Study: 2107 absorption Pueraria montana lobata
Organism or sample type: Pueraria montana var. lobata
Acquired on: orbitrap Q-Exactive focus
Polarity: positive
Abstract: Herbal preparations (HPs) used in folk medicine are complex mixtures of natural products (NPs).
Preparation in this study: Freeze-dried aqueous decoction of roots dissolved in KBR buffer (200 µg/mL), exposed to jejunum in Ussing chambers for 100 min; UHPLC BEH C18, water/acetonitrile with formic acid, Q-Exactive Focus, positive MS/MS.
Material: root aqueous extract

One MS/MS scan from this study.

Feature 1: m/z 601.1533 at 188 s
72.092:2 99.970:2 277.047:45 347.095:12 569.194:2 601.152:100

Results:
1 (601.1533): The ion is C27H30NaO14+.
Peak assignments: 601.152: C27H30NaO14+ (precursor); 347.095: C12H20NaO10+; 277.047: C15H10NaO4+
